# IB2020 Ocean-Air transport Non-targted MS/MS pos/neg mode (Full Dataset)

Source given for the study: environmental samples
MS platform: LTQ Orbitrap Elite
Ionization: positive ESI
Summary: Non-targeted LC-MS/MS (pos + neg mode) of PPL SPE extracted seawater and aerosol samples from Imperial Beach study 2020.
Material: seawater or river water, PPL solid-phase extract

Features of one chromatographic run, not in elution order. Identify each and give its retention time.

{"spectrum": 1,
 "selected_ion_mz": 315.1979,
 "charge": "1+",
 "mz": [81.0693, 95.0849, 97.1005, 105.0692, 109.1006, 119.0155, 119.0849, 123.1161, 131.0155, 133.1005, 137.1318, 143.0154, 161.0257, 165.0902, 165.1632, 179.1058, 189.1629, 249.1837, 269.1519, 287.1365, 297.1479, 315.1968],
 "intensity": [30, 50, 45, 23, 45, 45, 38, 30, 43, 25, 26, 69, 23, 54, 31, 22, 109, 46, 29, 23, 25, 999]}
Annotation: Precursor ion composition C17H31O3S+; no structure assigned. tR 5.1 min.

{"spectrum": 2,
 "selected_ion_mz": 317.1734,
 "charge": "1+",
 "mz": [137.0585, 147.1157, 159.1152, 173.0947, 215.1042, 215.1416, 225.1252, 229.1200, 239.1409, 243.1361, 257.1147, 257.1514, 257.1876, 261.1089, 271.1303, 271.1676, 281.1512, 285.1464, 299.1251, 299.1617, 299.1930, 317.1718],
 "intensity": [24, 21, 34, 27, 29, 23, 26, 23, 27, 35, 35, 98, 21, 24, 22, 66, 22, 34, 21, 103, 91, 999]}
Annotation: Ion formula C19H25O4+; adduct and structure open. tR 8.0 min.

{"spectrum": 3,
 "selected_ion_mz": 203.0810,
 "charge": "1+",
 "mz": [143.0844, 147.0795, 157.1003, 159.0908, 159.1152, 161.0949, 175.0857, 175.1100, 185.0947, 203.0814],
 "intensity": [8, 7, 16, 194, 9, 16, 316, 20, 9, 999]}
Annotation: Ion formula C11H11N2O2+; adduct and structure open. tR 5.1 min.

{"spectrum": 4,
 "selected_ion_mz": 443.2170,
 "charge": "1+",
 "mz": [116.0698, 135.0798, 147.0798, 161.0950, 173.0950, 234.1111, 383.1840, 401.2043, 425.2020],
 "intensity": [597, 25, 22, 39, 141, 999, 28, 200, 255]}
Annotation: Ion formula C24H31N2O6+; adduct and structure open. Class: Benzene and substituted derivatives. tR 6.4 min.

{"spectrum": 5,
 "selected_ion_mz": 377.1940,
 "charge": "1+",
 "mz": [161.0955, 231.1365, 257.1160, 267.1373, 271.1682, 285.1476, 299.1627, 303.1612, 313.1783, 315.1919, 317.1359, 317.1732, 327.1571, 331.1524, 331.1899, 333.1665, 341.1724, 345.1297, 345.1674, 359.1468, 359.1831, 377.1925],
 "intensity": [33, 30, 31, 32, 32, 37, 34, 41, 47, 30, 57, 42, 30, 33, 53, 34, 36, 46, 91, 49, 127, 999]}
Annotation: Ion C21H29O6+, likely [M+H]+ of C21H28O6; structure open. Class: Prenol lipids. tR 7.2 min.
Ranked candidates for C21H28O6 [M+H]+: picrasin B, COC1=C(C)C2CC(=O)OC3CC4C(C)CC(O)C(=O)C4(C)C(C1=O)C32C (0.07); COC1=CC(C)C2CC3OC(=O)CC4C(C)C(=O)C(O)C(C2(C)C1=O)C34C (0.06); not listed (0.87)

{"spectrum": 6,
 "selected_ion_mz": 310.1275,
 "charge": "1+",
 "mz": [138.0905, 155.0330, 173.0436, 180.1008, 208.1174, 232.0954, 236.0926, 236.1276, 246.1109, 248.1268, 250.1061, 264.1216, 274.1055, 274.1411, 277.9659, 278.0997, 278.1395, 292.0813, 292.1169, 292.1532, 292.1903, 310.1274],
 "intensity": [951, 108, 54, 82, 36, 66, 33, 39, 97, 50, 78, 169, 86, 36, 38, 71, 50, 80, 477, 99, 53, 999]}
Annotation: Ion formula C15H20NO6+; adduct and structure open. tR 3.6 min.

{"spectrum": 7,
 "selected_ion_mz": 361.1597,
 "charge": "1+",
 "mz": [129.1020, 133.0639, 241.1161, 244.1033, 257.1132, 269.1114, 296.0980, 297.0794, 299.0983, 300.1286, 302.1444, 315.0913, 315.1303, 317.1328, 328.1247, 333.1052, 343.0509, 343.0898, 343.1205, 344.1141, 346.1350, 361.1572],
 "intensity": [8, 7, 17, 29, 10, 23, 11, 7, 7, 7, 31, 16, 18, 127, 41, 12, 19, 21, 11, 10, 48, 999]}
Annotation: Ion C15H25N2O8+, likely [M+H]+ of C15H24N2O8; structure open. Class: Carboxylic acids and derivatives. tR 0.9 min.
Ranked candidates for C15H24N2O8 [M+H]+: COC1=C(NC(C(=O)O)C(C)O)CC(O)(CO)CC1=NC=C(O)CO (in silico) (0.14); COC1=C(NCC(C)=O)CC(O)(CO)C(O)C1=NC(C(=O)O)C(C)O (0.12); not listed (0.74)

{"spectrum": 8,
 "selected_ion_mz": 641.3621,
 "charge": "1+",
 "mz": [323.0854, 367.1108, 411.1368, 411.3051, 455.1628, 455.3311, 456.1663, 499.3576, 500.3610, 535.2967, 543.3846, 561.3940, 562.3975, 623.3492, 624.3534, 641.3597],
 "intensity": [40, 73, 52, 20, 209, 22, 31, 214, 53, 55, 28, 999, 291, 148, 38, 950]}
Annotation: Ion C28H59NaO12P+, likely [M+Na]+ of C28H59O12P; structure open. Class: Organic phosphoric acids and derivatives. Another ion of the same compound would help confirm this. tR 9.8 min.

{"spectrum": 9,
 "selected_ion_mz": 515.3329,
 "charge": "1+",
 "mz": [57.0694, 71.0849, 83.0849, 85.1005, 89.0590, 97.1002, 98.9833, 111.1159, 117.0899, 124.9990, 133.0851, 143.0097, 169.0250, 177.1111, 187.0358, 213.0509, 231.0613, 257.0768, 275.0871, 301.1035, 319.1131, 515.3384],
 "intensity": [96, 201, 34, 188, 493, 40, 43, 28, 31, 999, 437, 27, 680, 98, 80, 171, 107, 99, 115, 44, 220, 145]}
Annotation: Ion C24H52O9P+, likely [M+H]+ of C24H51O9P; structure open. Class: Organic phosphoric acids and derivatives. tR 10.6 min.
Ranked candidates for C24H51O9P [M+H]+: CCCCCCCCCCCCCCOCCOCCOCCOCCOCCOP(=O)(O)O (in silico) (0.22); not listed (0.78)

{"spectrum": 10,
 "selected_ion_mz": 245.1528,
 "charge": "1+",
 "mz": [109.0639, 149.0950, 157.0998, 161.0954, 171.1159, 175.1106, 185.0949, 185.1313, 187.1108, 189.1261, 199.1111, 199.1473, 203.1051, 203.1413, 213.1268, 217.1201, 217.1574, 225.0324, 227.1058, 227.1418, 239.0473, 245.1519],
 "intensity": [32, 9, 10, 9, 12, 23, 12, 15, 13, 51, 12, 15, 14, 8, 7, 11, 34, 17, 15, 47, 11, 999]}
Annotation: Ion formula C16H21O2+; adduct and structure open. tR 8.2 min.

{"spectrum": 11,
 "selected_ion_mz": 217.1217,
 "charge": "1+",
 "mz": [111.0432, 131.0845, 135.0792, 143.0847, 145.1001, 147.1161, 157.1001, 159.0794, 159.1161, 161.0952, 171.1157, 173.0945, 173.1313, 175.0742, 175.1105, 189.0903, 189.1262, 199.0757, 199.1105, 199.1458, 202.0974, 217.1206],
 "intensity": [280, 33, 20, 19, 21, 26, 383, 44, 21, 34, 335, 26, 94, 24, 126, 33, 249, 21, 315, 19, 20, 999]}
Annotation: Ion formula C14H17O2+; adduct and structure open. tR 7.8 min.

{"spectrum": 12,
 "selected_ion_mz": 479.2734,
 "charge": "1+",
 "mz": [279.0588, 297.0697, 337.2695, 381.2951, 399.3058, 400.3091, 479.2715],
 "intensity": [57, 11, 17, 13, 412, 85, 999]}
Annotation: Ion C21H45NaO8P+, likely [M+Na]+ of C21H45O8P; structure open. Class: Organic phosphoric acids and derivatives. tR 9.6 min.
Ranked candidates for C21H45O8P [M+Na]+: CCCCCCCCCCCCCOCCOCCOCCOCCOP(=O)(O)O (0.45); CC(C)CCCCCCCCCCOCCOCCOCCOCCOP(=O)(O)O (in silico) (0.06); not listed (0.49)

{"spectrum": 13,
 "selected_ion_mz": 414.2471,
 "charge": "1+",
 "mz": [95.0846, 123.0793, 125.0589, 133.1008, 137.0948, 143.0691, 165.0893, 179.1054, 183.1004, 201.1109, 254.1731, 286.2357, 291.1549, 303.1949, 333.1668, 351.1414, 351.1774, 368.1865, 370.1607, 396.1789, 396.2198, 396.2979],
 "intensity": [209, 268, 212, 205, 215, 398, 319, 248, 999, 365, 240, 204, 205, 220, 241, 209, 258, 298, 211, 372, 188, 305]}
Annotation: Ion formula C21H36NO7+; adduct and structure open. tR 6.1 min.

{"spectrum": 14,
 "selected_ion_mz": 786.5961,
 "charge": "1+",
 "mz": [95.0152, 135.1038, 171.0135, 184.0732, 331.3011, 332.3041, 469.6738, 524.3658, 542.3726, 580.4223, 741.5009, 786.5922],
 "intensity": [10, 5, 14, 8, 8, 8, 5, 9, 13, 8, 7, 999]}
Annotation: Level 3: PC 36:2 | C44H84NO8P | [M+H]+. tR 10.8 min.

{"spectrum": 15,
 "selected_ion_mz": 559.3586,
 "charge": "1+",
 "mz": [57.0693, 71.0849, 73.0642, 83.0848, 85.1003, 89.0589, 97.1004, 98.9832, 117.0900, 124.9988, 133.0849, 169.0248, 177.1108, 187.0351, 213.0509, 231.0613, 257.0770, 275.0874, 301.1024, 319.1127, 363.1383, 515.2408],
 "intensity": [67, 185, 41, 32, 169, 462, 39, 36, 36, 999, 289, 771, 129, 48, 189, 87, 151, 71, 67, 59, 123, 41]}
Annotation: Ion C26H56O10P+, likely [M+H]+ of C26H55O10P; structure open. Class: Organic phosphoric acids and derivatives. tR 10.7 min.
Ranked candidates for C26H55O10P [M+H]+: CCCCCCCCCCCCCCOCCOCCOCCOCCOCCOCCOP(=O)(O)O (0.49); not listed (0.51)

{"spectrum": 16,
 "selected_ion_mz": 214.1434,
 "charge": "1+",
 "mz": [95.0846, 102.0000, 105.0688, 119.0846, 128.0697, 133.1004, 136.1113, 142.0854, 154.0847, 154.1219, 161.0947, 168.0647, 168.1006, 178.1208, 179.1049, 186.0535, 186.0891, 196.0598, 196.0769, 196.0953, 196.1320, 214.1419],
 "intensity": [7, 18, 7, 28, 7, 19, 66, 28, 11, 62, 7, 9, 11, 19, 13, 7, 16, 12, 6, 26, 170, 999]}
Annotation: Ion formula C11H20NO3+; adduct and structure open. tR 2.0 min.

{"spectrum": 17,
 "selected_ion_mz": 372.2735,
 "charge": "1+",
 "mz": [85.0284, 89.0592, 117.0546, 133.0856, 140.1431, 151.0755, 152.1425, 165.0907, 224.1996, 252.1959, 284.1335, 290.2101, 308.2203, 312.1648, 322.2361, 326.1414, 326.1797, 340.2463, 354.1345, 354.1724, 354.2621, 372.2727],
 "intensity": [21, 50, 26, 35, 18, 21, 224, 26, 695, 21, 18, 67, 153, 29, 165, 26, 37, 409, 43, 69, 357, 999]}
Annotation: Ion C20H38NO5+, likely [M+H]+ of C20H37NO5; structure open. tR 5.9 min.

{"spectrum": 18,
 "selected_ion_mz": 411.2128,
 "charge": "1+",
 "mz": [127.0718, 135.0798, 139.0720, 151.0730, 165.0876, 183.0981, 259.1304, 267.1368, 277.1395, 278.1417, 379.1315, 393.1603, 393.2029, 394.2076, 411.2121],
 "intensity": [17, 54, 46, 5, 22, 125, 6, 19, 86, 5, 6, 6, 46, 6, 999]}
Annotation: Ion C21H27N6O3+, likely [M+H]+ of C21H26N6O3; structure open. Class: Benzene and substituted derivatives. tR 5.3 min.
Ranked candidates for C21H26N6O3 [M+H]+: CC(C)(c1ccc(O)cc1)c1ccc(OCC(O)CNc2nc(N)nc(N)n2)cc1 (in silico) (0.21); not listed (0.79)

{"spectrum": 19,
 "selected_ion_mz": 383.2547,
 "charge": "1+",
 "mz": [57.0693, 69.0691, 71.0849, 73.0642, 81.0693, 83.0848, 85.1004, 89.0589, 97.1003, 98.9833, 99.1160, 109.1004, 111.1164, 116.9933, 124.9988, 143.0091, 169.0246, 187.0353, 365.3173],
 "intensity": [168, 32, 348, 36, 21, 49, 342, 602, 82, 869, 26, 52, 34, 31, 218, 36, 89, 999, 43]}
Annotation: Ion C18H40O6P+, likely [M+H]+ of C18H39O6P; structure open. Class: Organic phosphoric acids and derivatives. tR 10.5 min.
Ranked candidates for C18H39O6P [M+H]+: 2-(2-tetradecoxyethoxy)ethyl dihydrogen phosphate, CCCCCCCCCCCCCCOCCOCCOP(=O)(O)O (0.32); not listed (0.68)

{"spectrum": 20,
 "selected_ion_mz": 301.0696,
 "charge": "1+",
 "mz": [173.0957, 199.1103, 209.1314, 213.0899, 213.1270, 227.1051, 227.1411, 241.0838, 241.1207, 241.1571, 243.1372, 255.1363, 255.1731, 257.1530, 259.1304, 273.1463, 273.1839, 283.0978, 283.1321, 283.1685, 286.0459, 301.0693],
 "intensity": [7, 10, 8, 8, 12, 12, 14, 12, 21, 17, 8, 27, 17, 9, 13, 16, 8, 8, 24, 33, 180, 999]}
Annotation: Ion formula C16H13O6+; adduct and structure open. Class: Flavonoids. tR 6.3 min.
